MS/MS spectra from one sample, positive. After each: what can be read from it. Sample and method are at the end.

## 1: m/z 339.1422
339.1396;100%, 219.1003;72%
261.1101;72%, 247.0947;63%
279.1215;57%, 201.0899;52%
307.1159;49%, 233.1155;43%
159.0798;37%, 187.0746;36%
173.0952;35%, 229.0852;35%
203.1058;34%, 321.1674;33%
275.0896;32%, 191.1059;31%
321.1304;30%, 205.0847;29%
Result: Unassigned. Retention time: 388 s.

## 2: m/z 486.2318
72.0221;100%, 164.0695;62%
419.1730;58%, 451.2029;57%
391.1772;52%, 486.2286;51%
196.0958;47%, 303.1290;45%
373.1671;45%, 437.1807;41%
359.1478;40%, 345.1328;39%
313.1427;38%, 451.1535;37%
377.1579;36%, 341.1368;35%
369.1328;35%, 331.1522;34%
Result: Unknown. Retention time: 389 s.

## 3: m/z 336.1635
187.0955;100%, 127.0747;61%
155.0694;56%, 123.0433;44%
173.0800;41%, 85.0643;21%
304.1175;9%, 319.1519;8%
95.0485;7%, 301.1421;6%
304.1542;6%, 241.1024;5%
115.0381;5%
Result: Ion C14H26NO8+, likely [M+NH4]+ of C14H22O8; structure open. Class: Carboxylic acids and derivatives. (p = 0.97). Retention time: 392 s.
Annotated peaks: m/z 85.0643 C5H9O+ | m/z 95.0485 C6H7O+ | m/z 115.0381 C5H7O3+ | m/z 123.0433 C7H7O2+ | m/z 127.0747 C7H11O2+ | m/z 155.0694 C8H11O3+ | m/z 173.0800 C8H13O4+ | m/z 187.0955 C9H15O4+

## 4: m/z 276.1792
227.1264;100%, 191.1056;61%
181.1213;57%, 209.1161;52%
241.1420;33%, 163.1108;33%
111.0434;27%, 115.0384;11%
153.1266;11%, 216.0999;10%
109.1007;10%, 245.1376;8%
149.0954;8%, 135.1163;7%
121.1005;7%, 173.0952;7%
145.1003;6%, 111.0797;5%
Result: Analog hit: 4-Oxododecanedioic acid | O=C(O)CCCCCCCC(=O)CCC(=O)O | [M+NH4]+ | delta +14.0157 | +CH2. So [M+NH4]+ of C13H22O5. The formula is firmer than the structure. Retention time: 393 s.
Annotated peaks: m/z 109.1007 C8H13+ | m/z 111.0434 C6H7O2+ | m/z 111.0797 C7H11O+ | m/z 121.1005 C9H13+ | m/z 135.1163 C10H15+ | m/z 145.1003 C11H13+ | m/z 149.0954 C10H13O+ | m/z 153.1266 C10H17O+ | m/z 163.1108 C11H15O+ | m/z 173.0952 C12H13O+ | m/z 181.1213 C11H17O2+ (C2H9NO3 lost) | m/z 191.1056 C12H15O2+ (CH11NO3 lost) | m/z 209.1161 C12H17O3+ (CH9NO2 lost) | m/z 227.1264 C12H19O4+ (CH7NO lost) | m/z 241.1420 C13H21O4+ (H2O + NH3 lost)

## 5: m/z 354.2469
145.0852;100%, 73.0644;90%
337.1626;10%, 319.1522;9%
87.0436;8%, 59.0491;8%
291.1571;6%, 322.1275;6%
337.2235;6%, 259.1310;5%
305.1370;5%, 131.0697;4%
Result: Ion C16H36NO7+, likely [M+NH4]+ of C16H32O7; structure open. Class: Organooxygen compounds. (p = 0.98). Retention time: 394 s.
Annotated peaks: m/z 59.0491 C3H7O+ | m/z 73.0644 C4H9O+ | m/z 87.0436 C4H7O2+ | m/z 131.0697 C6H11O3+ | m/z 145.0852 C7H13O3+

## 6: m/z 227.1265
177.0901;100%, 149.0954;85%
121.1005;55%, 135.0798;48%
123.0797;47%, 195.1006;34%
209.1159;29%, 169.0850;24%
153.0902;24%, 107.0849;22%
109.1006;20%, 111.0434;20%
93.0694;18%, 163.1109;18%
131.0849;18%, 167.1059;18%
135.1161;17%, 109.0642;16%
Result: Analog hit: Methyl jasmonate | CCC=CCC1C(=O)CCC1CC(=O)OC | [M+H]+ | delta +1.9793 | +O -CH2. Ion C12H19O4+, neutral C12H18O4. Treat the relationship as a lead only. Co-elutes with scan 4, which gives this ion as a fragment: possibly formed in the source. Retention time: 395 s.
Annotated peaks: m/z 93.0694 C7H9+ | m/z 107.0849 C8H11+ | m/z 109.0642 C7H9O+ | m/z 109.1006 C8H13+ | m/z 111.0434 C6H7O2+ | m/z 121.1005 C9H13+ | m/z 123.0797 C8H11O+ | m/z 131.0849 C10H11+ (C2H8O4 lost) | m/z 135.0798 C9H11O+ (C3H8O3 lost) | m/z 149.0954 C10H13O+ (C2H6O3 lost) | m/z 153.0902 C9H13O2+ (C3H6O2 lost) | m/z 163.1109 C11H15O+ (CH2O2 + H2O lost) | m/z 167.1059 C10H15O2+ (C2H4O2 lost) | m/z 169.0850 C9H13O3+ (C3H6O lost) | m/z 177.0901 C11H13O2+ (CH6O2 lost) | m/z 195.1006 C11H15O3+ (CH4O lost) | m/z 209.1159 C12H17O3+ (H2O lost)

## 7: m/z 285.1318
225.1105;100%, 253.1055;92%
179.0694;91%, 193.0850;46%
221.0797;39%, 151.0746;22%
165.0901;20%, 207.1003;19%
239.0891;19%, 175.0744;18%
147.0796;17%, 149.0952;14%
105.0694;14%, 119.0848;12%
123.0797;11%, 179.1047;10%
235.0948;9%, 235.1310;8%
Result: Ion C14H21O6+, likely [M+H]+ of C14H20O6; structure open. (p = 0.98). Retention time: 395 s.
Annotated peaks: m/z 105.0694 C8H9+ | m/z 119.0848 C9H11+ | m/z 123.0797 C8H11O+ | m/z 147.0796 C10H11O+ | m/z 149.0952 C10H13O+ | m/z 151.0746 C9H11O2+ | m/z 165.0901 C10H13O2+ | m/z 175.0744 C11H11O2+ | m/z 179.0694 C10H11O3+ | m/z 179.1047 C11H15O2+ | m/z 193.0850 C11H13O3+ (C3H8O3 lost) | m/z 207.1003 C12H15O3+ (C2H6O3 lost) | m/z 221.0797 C12H13O4+ (C2H8O2 lost) | m/z 225.1105 C12H17O4+ (C2H4O2 lost) | m/z 235.0948 C13H15O4+ (CH6O2 lost) | m/z 239.0891 C12H15O5+ (C2H6O lost) | m/z 253.1055 C13H17O5+ (CH4O lost)

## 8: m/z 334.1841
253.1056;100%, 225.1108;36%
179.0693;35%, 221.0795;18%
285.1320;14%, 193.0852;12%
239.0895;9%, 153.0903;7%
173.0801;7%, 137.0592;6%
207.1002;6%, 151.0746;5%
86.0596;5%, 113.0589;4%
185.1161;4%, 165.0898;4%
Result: Ion C15H28NO7+, likely [M+NH4]+ of C15H24O7; structure open. (p = 0.94). Retention time: 395 s.
Annotated peaks: m/z 113.0589 C6H9O2+ | m/z 137.0592 C8H9O2+ | m/z 151.0746 C9H11O2+ | m/z 153.0903 C9H13O2+ | m/z 165.0898 C10H13O2+ | m/z 173.0801 C8H13O4+ | m/z 179.0693 C10H11O3+ | m/z 185.1161 C10H17O3+ | m/z 207.1002 C12H15O3+ | m/z 221.0795 C12H13O4+ | m/z 225.1108 C12H17O4+ | m/z 239.0895 C12H15O5+ (C3H13NO2 lost) | m/z 253.1056 C13H17O5+ (C2H11NO2 lost) | m/z 285.1320 C14H21O6+ (CH7NO lost)

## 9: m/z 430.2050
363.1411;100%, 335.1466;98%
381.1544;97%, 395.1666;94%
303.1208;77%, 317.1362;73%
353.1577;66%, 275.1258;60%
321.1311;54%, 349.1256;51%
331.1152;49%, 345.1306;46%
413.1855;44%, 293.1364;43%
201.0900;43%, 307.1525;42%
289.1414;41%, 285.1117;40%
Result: Ion C20H32NO9+, likely [M+NH4]+ of C20H28O9; structure open. (p = 0.97). Retention time: 396 s.
Annotated peaks: m/z 201.0900 C13H13O2+ | m/z 289.1414 C17H21O4+ | m/z 293.1364 C16H21O5+ | m/z 303.1208 C17H19O5+ | m/z 307.1525 C17H23O5+ | m/z 317.1362 C18H21O5+ | m/z 321.1311 C17H21O6+ | m/z 331.1152 C18H19O6+ (C2H13NO3 lost) | m/z 335.1466 C18H23O6+ (C2H9NO3 lost) | m/z 345.1306 C19H21O6+ (CH11NO3 lost) | m/z 349.1256 C18H21O7+ (C2H11NO2 lost) | m/z 353.1577 C18H25O7+ (C2H7NO2 lost) | m/z 363.1411 C19H23O7+ (CH9NO2 lost)

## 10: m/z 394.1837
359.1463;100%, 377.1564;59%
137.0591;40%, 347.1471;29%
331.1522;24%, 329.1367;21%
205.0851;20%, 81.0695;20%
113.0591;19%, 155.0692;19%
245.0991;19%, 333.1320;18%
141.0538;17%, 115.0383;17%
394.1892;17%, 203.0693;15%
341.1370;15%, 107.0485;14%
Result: Ion C20H28NO7+, likely [M+NH4]+ of C20H24O7; structure open. (p = 0.99). Retention time: 397 s.
Annotated peaks: m/z 81.0695 C6H9+ | m/z 107.0485 C7H7O+ | m/z 113.0591 C6H9O2+ | m/z 115.0383 C5H7O3+ | m/z 137.0591 C8H9O2+ | m/z 141.0538 C7H9O3+ | m/z 155.0692 C8H11O3+ | m/z 203.0693 C12H11O3+ | m/z 205.0851 C12H13O3+ | m/z 329.1367 C19H21O5+ (CH7NO2 lost) | m/z 331.1522 C19H23O5+ (CH5NO2 lost) | m/z 333.1320 C18H21O6+ (C2H7NO lost) | m/z 341.1370 C20H21O5+ (2 H2O + NH3 lost) | m/z 347.1471 C19H23O6+ (CH5NO lost) | m/z 359.1463 C20H23O6+ (H2O + NH3 lost) | m/z 377.1564 C20H25O7+ (NH3 lost)

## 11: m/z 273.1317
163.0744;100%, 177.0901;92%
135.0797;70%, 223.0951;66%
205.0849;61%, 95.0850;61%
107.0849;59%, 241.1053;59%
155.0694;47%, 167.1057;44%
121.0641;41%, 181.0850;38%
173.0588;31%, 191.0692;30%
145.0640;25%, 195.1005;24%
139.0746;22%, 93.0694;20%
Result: Composition C13H21O6+; not identified further. (p = 1.00). Retention time: 397 s.
Annotated peaks: m/z 93.0694 C7H9+ | m/z 95.0850 C7H11+ | m/z 107.0849 C8H11+ | m/z 121.0641 C8H9O+ | m/z 135.0797 C9H11O+ | m/z 139.0746 C8H11O2+ | m/z 145.0640 C10H9O+ | m/z 155.0694 C8H11O3+ | m/z 163.0744 C10H11O2+ | m/z 167.1057 C10H15O2+ | m/z 173.0588 C11H9O2+ | m/z 177.0901 C11H13O2+ (C2H8O4 lost) | m/z 181.0850 C10H13O3+ (C3H8O3 lost) | m/z 191.0692 C11H11O3+ (C2H10O3 lost) | m/z 195.1005 C11H15O3+ (C2H6O3 lost) | m/z 205.0849 C12H13O3+ (CH8O3 lost) | m/z 223.0951 C12H15O4+ (CH6O2 lost) | m/z 241.1053 C12H17O5+ (CH4O lost)

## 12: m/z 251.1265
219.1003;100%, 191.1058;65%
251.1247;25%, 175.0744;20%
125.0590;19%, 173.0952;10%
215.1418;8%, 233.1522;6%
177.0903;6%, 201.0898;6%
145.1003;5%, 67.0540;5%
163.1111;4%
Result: Composition C14H19O4+; not identified further. (p = 1.00). Retention time: 397 s.
Annotated peaks: m/z 67.0540 C5H7+ | m/z 125.0590 C7H9O2+ | m/z 145.1003 C11H13+ | m/z 163.1111 C11H15O+ (C3H4O3 lost) | m/z 173.0952 C12H13O+ (C2H6O3 lost) | m/z 175.0744 C11H11O2+ (C3H8O2 lost) | m/z 177.0903 C11H13O2+ (C3H6O2 lost) | m/z 191.1058 C12H15O2+ (C2H4O2 lost) | m/z 201.0898 C13H13O2+ (CH6O2 lost) | m/z 219.1003 C13H15O3+ (CH4O lost) | m/z 251.1247 precursor

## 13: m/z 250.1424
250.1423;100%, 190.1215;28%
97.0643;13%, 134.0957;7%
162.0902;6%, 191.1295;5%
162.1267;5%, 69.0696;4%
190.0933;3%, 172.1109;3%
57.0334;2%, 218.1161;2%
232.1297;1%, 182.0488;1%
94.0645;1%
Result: Composition C14H20NO3+; not identified further. (p = 1.00). Retention time: 398 s.
Annotated peaks: m/z 57.0334 C3H5O+ | m/z 69.0696 C5H9+ | m/z 94.0645 C6H8N+ | m/z 97.0643 C6H9O+ | m/z 134.0957 C9H12N+ | m/z 162.0902 C10H12NO+ (C4H8O2 lost) | m/z 162.1267 C11H16N+ (C3H4O3 lost) | m/z 172.1109 C12H14N+ (C2H6O3 lost) | m/z 190.1215 C12H16NO+ (C2H4O2 lost) | m/z 191.1295 C12H17NO+• | m/z 218.1161 C13H16NO2+ (CH4O lost) | m/z 250.1423 precursor

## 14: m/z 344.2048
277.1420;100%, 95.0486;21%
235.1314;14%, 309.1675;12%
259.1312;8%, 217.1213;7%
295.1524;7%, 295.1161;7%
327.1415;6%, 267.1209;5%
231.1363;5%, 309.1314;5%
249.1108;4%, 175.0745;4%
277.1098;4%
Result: Ion C17H30NO6+, likely [M+NH4]+ of C17H26O6; structure open. (p = 1.00). Retention time: 398 s.
Annotated peaks: m/z 95.0486 C6H7O+ | m/z 175.0745 C11H11O2+ | m/z 217.1213 C14H17O2+ | m/z 231.1363 C15H19O2+ | m/z 235.1314 C14H19O3+ | m/z 249.1108 C14H17O4+ (C3H13NO2 lost) | m/z 259.1312 C16H19O3+ (CH11NO3 lost) | m/z 267.1209 C14H19O5+ (C3H11NO lost) | m/z 277.1420 C16H21O4+ (CH9NO2 lost) | m/z 295.1524 C16H23O5+ (CH7NO lost) | m/z 309.1675 C17H25O5+ (H2O + NH3 lost)

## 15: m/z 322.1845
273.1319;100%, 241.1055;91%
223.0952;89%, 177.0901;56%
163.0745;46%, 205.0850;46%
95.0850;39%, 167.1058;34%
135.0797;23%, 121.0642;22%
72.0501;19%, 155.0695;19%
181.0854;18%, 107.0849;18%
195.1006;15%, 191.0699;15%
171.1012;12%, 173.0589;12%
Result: Ion C14H28NO7+, likely [M+NH4]+ of C14H24O7; structure open. (p = 0.99). Retention time: 399 s.
Annotated peaks: m/z 95.0850 C7H11+ | m/z 107.0849 C8H11+ | m/z 121.0642 C8H9O+ | m/z 135.0797 C9H11O+ | m/z 155.0695 C8H11O3+ | m/z 163.0745 C10H11O2+ | m/z 167.1058 C10H15O2+ | m/z 171.1012 C9H15O3+ | m/z 173.0589 C11H9O2+ | m/z 177.0901 C11H13O2+ | m/z 191.0699 C11H11O3+ | m/z 195.1006 C11H15O3+ | m/z 205.0850 C12H13O3+ | m/z 223.0952 C12H15O4+ (C2H13NO3 lost) | m/z 241.1055 C12H17O5+ (C2H11NO2 lost) | m/z 273.1319 C13H21O6+ (CH7NO lost)

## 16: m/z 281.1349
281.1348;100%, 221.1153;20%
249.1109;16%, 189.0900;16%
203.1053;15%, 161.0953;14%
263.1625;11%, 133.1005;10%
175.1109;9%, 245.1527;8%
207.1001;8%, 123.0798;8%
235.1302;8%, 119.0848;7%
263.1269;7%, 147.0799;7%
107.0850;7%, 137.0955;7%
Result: Composition C13H22NaO5+; not identified further. This ion alone may not settle the call. (p = 0.94). Retention time: 400 s.
Annotated peaks: m/z 107.0850 C8H11+ | m/z 119.0848 C9H11+ | m/z 123.0798 C8H11O+ | m/z 133.1005 C10H13+ | m/z 137.0955 C9H13O+ | m/z 147.0799 C10H11O+ | m/z 161.0953 C11H13O+ | m/z 175.1109 C12H15O+ | m/z 189.0900 C12H13O2+ (CH9NaO3 lost) | m/z 203.1053 C13H15O2+ (H7NaO3 lost) | m/z 207.1001 C12H15O3+ (CH7NaO2 lost) | m/z 221.1153 C13H17O3+ (H5NaO2 lost) | m/z 281.1348 precursor

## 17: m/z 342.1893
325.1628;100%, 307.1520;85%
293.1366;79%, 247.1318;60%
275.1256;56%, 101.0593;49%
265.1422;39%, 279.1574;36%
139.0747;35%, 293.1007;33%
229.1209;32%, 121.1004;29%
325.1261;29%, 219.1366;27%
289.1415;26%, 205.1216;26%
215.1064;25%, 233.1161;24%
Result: Ion C17H28NO6+, likely [M+NH4]+ of C17H24O6; structure open. (p = 0.96). Retention time: 400 s.
Annotated peaks: m/z 101.0593 C5H9O2+ | m/z 121.1004 C9H13+ | m/z 139.0747 C8H11O2+ | m/z 205.1216 C13H17O2+ | m/z 215.1064 C14H15O2+ | m/z 219.1366 C14H19O2+ | m/z 229.1209 C15H17O2+ | m/z 233.1161 C14H17O3+ | m/z 247.1318 C15H19O3+ (C2H9NO3 lost) | m/z 265.1422 C15H21O4+ (C2H7NO2 lost) | m/z 275.1256 C16H19O4+ (CH9NO2 lost) | m/z 279.1574 C16H23O4+ (CH5NO2 lost) | m/z 289.1415 C17H21O4+ (2 H2O + NH3 lost) | m/z 293.1366 C16H21O5+ (CH7NO lost) | m/z 307.1520 C17H23O5+ (H2O + NH3 lost) | m/z 325.1628 C17H25O6+ (NH3 lost)

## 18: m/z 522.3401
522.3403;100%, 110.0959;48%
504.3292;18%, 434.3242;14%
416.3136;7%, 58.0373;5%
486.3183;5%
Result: Composition C29H48NO7+; not identified further. (p = 0.99). Retention time: 401 s.
Annotated peaks: m/z 110.0959 C7H12N+ | m/z 416.3136 C26H42NO3+ | m/z 434.3242 C26H44NO4+ (C3H4O3 lost) | m/z 486.3183 C29H44NO5+ (2 H2O lost) | m/z 504.3292 C29H46NO6+ (H2O lost) | m/z 522.3403 precursor

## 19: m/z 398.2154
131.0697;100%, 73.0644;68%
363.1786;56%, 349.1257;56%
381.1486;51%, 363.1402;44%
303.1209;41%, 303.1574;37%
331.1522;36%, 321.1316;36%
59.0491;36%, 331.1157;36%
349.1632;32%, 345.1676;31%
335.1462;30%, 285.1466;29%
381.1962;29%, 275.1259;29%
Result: Ion C20H32NO7+, likely [M+NH4]+ of C20H28O7; structure open. (p = 0.98). Retention time: 401 s.
Annotated peaks: m/z 59.0491 C3H7O+ | m/z 73.0644 C4H9O+ | m/z 131.0697 C6H11O3+ | m/z 285.1466 C18H21O3+ | m/z 303.1209 C17H19O5+ (C3H13NO2 lost) | m/z 303.1574 C18H23O4+ (C2H9NO3 lost) | m/z 321.1316 C17H21O6+ (C3H11NO lost) | m/z 331.1522 C19H23O5+ (CH9NO2 lost) | m/z 335.1462 C18H23O6+ (C2H9NO lost) | m/z 345.1676 C20H25O5+ (2 H2O + NH3 lost) | m/z 349.1632 C19H25O6+ (CH7NO lost) | m/z 363.1786 C20H27O6+ (H2O + NH3 lost)

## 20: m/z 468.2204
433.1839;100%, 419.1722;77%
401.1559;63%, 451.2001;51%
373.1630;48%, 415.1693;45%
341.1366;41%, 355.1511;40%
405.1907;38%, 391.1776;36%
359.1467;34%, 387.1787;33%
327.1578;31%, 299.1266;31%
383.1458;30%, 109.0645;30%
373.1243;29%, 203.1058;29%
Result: Ion C23H34NO9+, likely [M+NH4]+ of C23H30O9; structure open. (p = 0.94). Retention time: 403 s.
Annotated peaks: m/z 109.0645 C7H9O+ | m/z 203.1058 C13H15O2+ | m/z 327.1578 C20H23O4+ | m/z 341.1366 C20H21O5+ | m/z 355.1511 C21H23O5+ | m/z 359.1467 C20H23O6+ | m/z 373.1630 C21H25O6+ (C2H9NO3 lost) | m/z 383.1458 C22H23O6+ (CH11NO3 lost) | m/z 387.1787 C22H27O6+ (CH7NO3 lost) | m/z 433.1839 C23H29O8+ (H2O + NH3 lost)

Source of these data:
Listed for the study as a whole: environmental samples, Synechococcus
MS platform: Q Exactive Plus
Preparation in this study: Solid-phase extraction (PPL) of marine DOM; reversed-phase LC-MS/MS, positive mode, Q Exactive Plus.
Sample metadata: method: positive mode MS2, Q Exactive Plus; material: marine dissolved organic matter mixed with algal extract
Title: DOM Inter-Laboratory-LCMS-2021-Lab030
Tags: DOM, Interlab study
